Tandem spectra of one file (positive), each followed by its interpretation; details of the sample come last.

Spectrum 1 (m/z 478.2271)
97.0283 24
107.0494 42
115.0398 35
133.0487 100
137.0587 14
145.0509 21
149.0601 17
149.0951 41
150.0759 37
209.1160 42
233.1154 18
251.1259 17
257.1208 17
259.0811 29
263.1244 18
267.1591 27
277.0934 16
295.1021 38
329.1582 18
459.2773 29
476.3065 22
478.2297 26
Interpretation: Composition C21H36NO11+; not identified further. Class: Fatty Acyls. RT 2.6 min.
Peak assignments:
  97.0283 C5H5O2+
  107.0494 C7H7O+
  115.0398 C5H7O3+
  133.0487 C5H9O4+
  137.0587 C8H9O2+
  149.0601 C9H9O2+
  149.0951 C10H13O+
  150.0759 C5H12NO4+
  209.1160 C12H17O3+
  233.1154 C14H17O3+
  251.1259 C14H19O4+
  257.1208 C19H15N+•
  259.0811 C11H15O7+
  267.1591 C15H23O4+
  277.0934 C11H17O8+
  295.1021 C11H19O9+
  329.1582 C16H25O7+
  478.2297 C21H36NO11+ (precursor)

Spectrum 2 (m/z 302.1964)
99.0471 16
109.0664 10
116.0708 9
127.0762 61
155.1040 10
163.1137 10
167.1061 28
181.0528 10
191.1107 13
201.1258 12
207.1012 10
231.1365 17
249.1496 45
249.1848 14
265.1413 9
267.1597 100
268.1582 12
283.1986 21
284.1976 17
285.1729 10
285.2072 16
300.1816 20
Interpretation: Composition C15H28NO5+; not identified further. RT 2.9 min.
Peak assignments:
  116.0708 C5H10NO2+
  127.0762 C7H11O2+
  167.1061 C10H15O2+
  201.1258 C14H17O+
  207.1012 C12H15O3+ loss of C3H13NO2
  231.1365 C15H19O2+ loss of H9NO3
  249.1496 C15H21O3+ loss of 2 H2O + NH3
  267.1597 C15H23O4+ loss of H2O + NH3

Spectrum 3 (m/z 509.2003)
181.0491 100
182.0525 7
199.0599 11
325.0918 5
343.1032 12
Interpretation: Likely formula C25H32O11 ([M+H]+, ion C25H33O11+). Class: Tannins. RT 3.4 min.
Peak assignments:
  181.0491 C9H9O4+
  199.0599 C9H11O5+
  325.0918 C15H17O8+
  343.1032 C15H19O9+

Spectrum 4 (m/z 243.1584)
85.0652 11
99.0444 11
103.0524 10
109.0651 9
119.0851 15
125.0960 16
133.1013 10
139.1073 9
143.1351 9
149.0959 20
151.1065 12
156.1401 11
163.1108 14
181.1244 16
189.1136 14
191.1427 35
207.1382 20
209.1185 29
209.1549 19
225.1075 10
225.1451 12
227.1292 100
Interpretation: Tentative composition C13H23O4+. RT 3.8 min.
Peak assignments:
  85.0652 C5H9O+
  99.0444 C5H7O2+
  109.0651 C7H9O+
  119.0851 C9H11+
  125.0960 C8H13O+
  133.1013 C10H13+
  149.0959 C10H13O+ loss of C3H10O3
  163.1108 C11H15O+ loss of C2H8O3
  207.1382 C13H19O2+ loss of 2 H2O
  209.1185 C12H17O3+ loss of CH6O
  227.1292 C12H19O4+ loss of CH4

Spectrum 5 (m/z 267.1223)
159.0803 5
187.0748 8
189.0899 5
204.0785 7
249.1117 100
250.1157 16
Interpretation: Level 3: related to the [M+H]+ ion of Citrinin, CC1=c2c(C)c(O)c(C(=O)O)c(O)c2=COC1C, with +CH4 (+16.0313 Da). That gives C14H18O5 ([M+H]+). The scaffold is a hypothesis. RT 2.8 min.
Peak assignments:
  159.0803 C11H11O+
  187.0748 C12H11O2+ loss of C2H8O3
  189.0899 C12H13O2+ loss of C2H6O3
  249.1117 C14H17O4+ loss of H2O

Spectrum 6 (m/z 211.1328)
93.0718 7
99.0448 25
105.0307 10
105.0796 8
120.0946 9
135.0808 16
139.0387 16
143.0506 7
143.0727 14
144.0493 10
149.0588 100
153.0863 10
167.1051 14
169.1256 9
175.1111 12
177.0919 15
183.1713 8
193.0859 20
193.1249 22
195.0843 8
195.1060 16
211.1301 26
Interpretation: Composition C12H19O3+; not identified further. RT 2.5 min.
Peak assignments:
  99.0448 C5H7O2+
  135.0808 C9H11O+ loss of C3H8O2
  139.0387 C7H7O3+ loss of C5H12
  149.0588 C9H9O2+ loss of C3H10O
  175.1111 C12H15O+ loss of 2 H2O
  177.0919 C11H13O2+ loss of CH6O

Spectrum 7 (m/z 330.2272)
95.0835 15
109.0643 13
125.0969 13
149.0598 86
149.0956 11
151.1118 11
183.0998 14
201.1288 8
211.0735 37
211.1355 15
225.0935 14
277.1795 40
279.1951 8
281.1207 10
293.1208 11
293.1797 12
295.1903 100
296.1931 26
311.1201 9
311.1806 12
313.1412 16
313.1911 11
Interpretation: Composition C17H32NO5+; not identified further. RT 3.3 min.
Peak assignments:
  109.0643 C7H9O+
  125.0969 C8H13O+
  149.0598 C9H9O2+
  149.0956 C10H13O+
  151.1118 C10H15O+
  211.1355 C15H17N+•
  277.1795 C17H25O3+ loss of 2 H2O + NH3
  295.1903 C17H27O4+ loss of H2O + NH3

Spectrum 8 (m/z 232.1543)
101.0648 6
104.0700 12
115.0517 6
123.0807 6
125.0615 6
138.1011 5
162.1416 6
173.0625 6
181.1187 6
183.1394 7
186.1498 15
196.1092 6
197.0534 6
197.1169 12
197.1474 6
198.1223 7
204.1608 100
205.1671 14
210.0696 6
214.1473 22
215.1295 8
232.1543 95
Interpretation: Composition C11H22NO4+; not identified further. RT 2.5 min.
Peak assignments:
  104.0700 C4H10NO2+
  123.0807 C8H11O+
  186.1498 C10H20NO2+ loss of CH2O2
  197.1169 C11H17O3+ loss of H2O + NH3
  204.1608 C10H22NO3+ loss of CO
  232.1543 C11H22NO4+ (precursor)

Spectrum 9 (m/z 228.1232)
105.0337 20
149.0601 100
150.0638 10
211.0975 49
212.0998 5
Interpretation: Composition C11H18NO4+; not identified further. Class: Benzene and substituted derivatives. RT 3.4 min.
Peak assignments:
  105.0337 C7H5O+
  149.0601 C9H9O2+ loss of C2H9NO2
  211.0975 C11H15O4+ loss of NH3

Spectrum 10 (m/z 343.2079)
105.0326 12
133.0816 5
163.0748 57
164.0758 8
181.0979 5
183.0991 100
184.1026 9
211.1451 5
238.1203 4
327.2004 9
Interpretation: Composition C16H32NaO6+; not identified further. RT 1.0 min.
Peak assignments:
  105.0326 C7H5O+
  163.0748 C10H11O2+
  183.0991 C8H16NaO3+

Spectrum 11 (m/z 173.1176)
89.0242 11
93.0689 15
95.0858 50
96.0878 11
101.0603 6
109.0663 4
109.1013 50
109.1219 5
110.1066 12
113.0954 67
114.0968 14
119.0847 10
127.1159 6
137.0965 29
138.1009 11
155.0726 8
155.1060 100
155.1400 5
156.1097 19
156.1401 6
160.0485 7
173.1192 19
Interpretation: Composition C9H17O3+; not identified further. RT 3.7 min.
Peak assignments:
  89.0242 C3H5O3+ loss of C6H12
  93.0689 C7H9+ loss of C2H8O3
  95.0858 C7H11+ loss of C2H6O3
  101.0603 C5H9O2+ loss of C4H8O
  109.1013 C8H13+ loss of CH2O2 + H2O
  113.0954 C7H13O+ loss of C2H4O2
  119.0847 C9H11+ loss of 3 H2O
  137.0965 C9H13O+ loss of 2 H2O
  155.1060 C9H15O2+ loss of H2O

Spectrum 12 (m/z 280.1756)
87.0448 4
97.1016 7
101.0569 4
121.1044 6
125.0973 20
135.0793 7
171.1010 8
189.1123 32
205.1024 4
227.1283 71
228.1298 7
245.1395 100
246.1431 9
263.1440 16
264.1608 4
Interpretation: [M+NH4]+ of C12H22O6. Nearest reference: MG 9:1;O2; the fit is partial. The places of the oxygens and of any double bond are not determined. Class: monoacylglycerol. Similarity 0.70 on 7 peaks. RT 3.1 min.
Peak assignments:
  135.0793 C9H11O+
  171.1010 C9H15O3+
  227.1283 C12H19O4+ loss of 2 H2O + NH3
  245.1395 C12H21O5+ loss of H2O + NH3

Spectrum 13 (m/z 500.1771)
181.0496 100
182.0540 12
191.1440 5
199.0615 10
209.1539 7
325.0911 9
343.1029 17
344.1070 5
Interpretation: Likely formula C22H26O12 ([M+NH4]+, ion C22H30NO12+). Class: Tannins. RT 3.0 min.
Peak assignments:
  181.0496 C9H9O4+
  191.1440 C13H19O+
  199.0615 C9H11O5+
  209.1539 C13H21O2+
  325.0911 C15H17O8+
  343.1029 C15H19O9+
Possible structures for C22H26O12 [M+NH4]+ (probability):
  4-Hydroxy-2-methoxyphenol 1-O-(6-O-syringoyl)glucoside, COc1cc(O)ccc1OC1OC(COC(=O)c2cc(OC)c(O)c(OC)c2)C(O)C(O)C1O (23%)
  COc1cc(OC2OC(COC(=O)c3cc(OC)c(O)c(OC)c3)C(O)C(O)C2O)ccc1O (12%)
  other (65%)

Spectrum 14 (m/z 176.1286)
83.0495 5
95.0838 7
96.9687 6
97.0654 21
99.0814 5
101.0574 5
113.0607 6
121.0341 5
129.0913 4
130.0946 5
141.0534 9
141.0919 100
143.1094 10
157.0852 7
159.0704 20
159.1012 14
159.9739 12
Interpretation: Composition C8H18NO3+; not identified further. RT 0.9 min.
Peak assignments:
  83.0495 C5H7O+ loss of C3H11NO2
  97.0654 C6H9O+ loss of C2H9NO2
  99.0814 C6H11O+ loss of C2H7NO2
  113.0607 C6H9O2+ loss of C2H9NO
  129.0913 C7H13O2+ loss of CH5NO
  141.0919 C8H13O2+ loss of H2O + NH3
  159.1012 C8H15O3+ loss of NH3

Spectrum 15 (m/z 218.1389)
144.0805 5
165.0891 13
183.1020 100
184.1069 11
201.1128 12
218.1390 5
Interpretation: Likely formula C10H16O4 ([M+NH4]+, ion C10H20NO4+). RT 2.0 min.
Peak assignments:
  183.1020 C10H15O3+ loss of H2O + NH3
  201.1128 C10H17O4+ loss of NH3
  218.1390 C10H20NO4+ (precursor)
Possible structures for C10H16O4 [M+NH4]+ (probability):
  6,9-dioxo-decanoic acid, CC(=O)CCC(=O)CCCCC(=O)O (32%)
  2-[1-(carboxymethyl)cyclohexyl]acetic acid, O=C(O)CC1(CC(=O)O)CCCCC1 (5%)
  other (63%)

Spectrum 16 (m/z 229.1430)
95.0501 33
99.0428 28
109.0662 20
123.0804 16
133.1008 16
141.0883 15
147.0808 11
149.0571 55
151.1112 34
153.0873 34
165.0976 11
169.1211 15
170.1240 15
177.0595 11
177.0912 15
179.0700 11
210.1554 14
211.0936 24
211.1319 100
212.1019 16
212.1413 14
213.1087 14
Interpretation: Composition C12H21O4+; not identified further. RT 2.3 min.
Peak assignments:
  95.0501 C6H7O+
  99.0428 C5H7O2+
  123.0804 C8H11O+
  133.1008 C10H13+ loss of C2H8O4
  147.0808 C10H11O+ loss of C2H10O3
  151.1112 C10H15O+ loss of C2H6O3
  169.1211 C10H17O2+ loss of C2H4O2
  177.0912 C11H13O2+ loss of CH8O2
  211.1319 C12H19O3+ loss of H2O

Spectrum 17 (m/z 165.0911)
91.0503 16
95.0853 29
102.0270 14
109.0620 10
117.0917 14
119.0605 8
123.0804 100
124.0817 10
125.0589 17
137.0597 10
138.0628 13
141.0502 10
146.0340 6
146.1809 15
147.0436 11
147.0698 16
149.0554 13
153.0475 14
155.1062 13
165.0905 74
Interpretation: Likely formula C10H12O2 ([M+H]+, ion C10H13O2+). RT 1.9 min.
Peak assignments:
  95.0853 C7H11+ loss of C3H2O2
  123.0804 C8H11O+ loss of C2H2O
  125.0589 C7H9O2+ loss of C3H4
  137.0597 C8H9O2+ loss of C2H4
  165.0905 C10H13O2+ (precursor)
Possible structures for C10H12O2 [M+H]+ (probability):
  (5-ethenylcyclohexa-1,3-dien-1-yl) acetate, C=CC1C=CC=C(OC(C)=O)C1 (14%)
  (4-ethenylcyclohexa-1,5-dien-1-yl) acetate, C=CC1C=CC(OC(C)=O)=CC1 (4%)
  other (82%)

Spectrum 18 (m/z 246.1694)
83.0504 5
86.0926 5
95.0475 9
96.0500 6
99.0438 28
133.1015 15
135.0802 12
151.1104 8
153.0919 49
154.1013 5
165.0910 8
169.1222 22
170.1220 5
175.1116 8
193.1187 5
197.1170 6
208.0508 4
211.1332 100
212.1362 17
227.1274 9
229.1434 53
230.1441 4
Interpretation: Composition C12H24NO4+; not identified further. RT 2.3 min.
Peak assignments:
  99.0438 C5H7O2+
  133.1015 C10H13+
  135.0802 C9H11O+
  151.1104 C10H15O+ loss of C2H9NO3
  153.0919 C9H13O2+ loss of C3H11NO2
  165.0910 C10H13O2+ loss of C2H11NO2
  169.1222 C10H17O2+ loss of C2H7NO2
  175.1116 C12H15O+ loss of H9NO3
  197.1170 C11H17O3+ loss of CH7NO
  211.1332 C12H19O3+ loss of H2O + NH3
  229.1434 C12H21O4+ loss of NH3

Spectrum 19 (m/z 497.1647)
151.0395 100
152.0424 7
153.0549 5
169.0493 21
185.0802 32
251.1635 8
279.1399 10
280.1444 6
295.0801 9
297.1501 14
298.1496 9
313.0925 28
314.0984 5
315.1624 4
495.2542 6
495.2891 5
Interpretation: Likely formula C23H28O12 ([M+H]+, ion C23H29O12+). Class: Tannins. RT 3.5 min.
Peak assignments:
  151.0395 C8H7O3+
  153.0549 C8H9O3+
  169.0493 C8H9O4+
  185.0802 C9H13O4+
  251.1635 C15H23O3+
  279.1399 C19H19O2+
  295.0801 C14H15O7+
  297.1501 C19H21O3+
  313.0925 C14H17O8+
Possible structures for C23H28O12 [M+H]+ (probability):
  COc1cc(C(=O)OCC2OC(Oc3cc(OC)c(OC)c(OC)c3)C(O)C(O)C2O)ccc1O (44%)
  other (56%)

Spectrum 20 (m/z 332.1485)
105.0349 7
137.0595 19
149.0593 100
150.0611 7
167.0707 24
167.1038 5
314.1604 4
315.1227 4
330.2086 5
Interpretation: Composition C18H22NO5+; not identified further. RT 2.4 min.
Peak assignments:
  137.0595 C8H9O2+
  149.0593 C9H9O2+
  167.0707 C9H11O3+
  315.1227 C18H19O5+ loss of NH3

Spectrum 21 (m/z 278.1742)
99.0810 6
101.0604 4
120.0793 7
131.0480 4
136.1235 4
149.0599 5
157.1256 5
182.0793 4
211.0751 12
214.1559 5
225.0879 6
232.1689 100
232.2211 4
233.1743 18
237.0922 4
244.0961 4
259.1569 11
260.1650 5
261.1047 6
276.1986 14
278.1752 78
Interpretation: Likely formula C16H23NO3 ([M+H]+, ion C16H24NO3+). RT 3.5 min.
Peak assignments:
  99.0810 C6H11O+
  101.0604 C5H9O2+
  131.0480 C9H7O+
  149.0599 C9H9O2+
  232.1689 C15H22NO+ loss of CH2O2
  259.1569 C16H21NO2+•
  260.1650 C16H22NO2+ loss of H2O
  278.1752 C16H24NO3+ (precursor)

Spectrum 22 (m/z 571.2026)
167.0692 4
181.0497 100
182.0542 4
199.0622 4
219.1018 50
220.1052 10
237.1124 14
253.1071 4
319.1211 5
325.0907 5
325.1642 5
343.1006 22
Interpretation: Likely formula C26H34O14 ([M+H]+, ion C26H35O14+). RT 2.8 min.
Peak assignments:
  167.0692 C9H11O3+
  181.0497 C9H9O4+
  219.1018 C13H15O3+
  237.1124 C13H17O4+
  253.1071 C13H17O5+
  319.1211 C10H23O11+
  325.0907 C15H17O8+
  325.1642 C17H25O6+
  343.1006 C15H19O9+

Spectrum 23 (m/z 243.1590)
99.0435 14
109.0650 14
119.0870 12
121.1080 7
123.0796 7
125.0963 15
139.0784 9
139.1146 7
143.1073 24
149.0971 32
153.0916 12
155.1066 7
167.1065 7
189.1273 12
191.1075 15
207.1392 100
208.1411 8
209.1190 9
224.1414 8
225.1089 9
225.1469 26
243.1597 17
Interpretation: Composition C13H23O4+; not identified further. RT 2.5 min.
Peak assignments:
  99.0435 C5H7O2+
  109.0650 C7H9O+
  123.0796 C8H11O+
  125.0963 C8H13O+
  143.1073 C8H15O2+
  149.0971 C10H13O+ loss of C3H10O3
  153.0916 C9H13O2+ loss of C4H10O2
  155.1066 C9H15O2+ loss of C4H8O2
  167.1065 C10H15O2+ loss of C3H8O2
  189.1273 C13H17O+ loss of 3 H2O
  191.1075 C12H15O2+ loss of CH8O2
  207.1392 C13H19O2+ loss of 2 H2O
  225.1469 C13H21O3+ loss of H2O
  243.1597 C13H23O4+ (precursor)

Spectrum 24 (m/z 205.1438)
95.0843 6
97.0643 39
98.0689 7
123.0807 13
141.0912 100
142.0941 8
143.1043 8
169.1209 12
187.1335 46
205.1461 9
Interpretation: Likely formula C10H20O4 ([M+H]+, ion C10H21O4+). RT 2.8 min.
Peak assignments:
  95.0843 C7H11+
  97.0643 C6H9O+
  123.0807 C8H11O+ loss of C2H10O3
  141.0912 C8H13O2+ loss of C2H8O2
  169.1209 C10H17O2+ loss of 2 H2O
  187.1335 C10H19O3+ loss of H2O

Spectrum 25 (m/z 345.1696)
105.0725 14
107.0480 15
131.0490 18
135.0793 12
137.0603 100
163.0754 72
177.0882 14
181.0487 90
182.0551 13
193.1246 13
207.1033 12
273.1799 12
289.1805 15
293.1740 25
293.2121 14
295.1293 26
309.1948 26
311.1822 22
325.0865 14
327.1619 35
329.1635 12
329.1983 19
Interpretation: Composition C20H25O5+; not identified further. RT 3.4 min.
Peak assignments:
  107.0480 C7H7O+
  131.0490 C9H7O+
  135.0793 C9H11O+
  137.0603 C8H9O2+
  163.0754 C10H11O2+
  181.0487 C9H9O4+
  289.1805 C18H25O3+ loss of C2O2
Possible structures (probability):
  Secoisolariciresinol, COc1cc(CC(CO)C(CO)Cc2ccc(O)c(OC)c2)ccc1O as [M+H-H2O]+ (10%)
  3,4-Divanillyltetrahydrofuran, COc1cc(CC2COCC2Cc2ccc(O)c(OC)c2)ccc1O as [M+H]+ (4%)
  other (86%)

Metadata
Organism listed for the study: Homo sapiens
Mass spectrometer: maXis
Preparation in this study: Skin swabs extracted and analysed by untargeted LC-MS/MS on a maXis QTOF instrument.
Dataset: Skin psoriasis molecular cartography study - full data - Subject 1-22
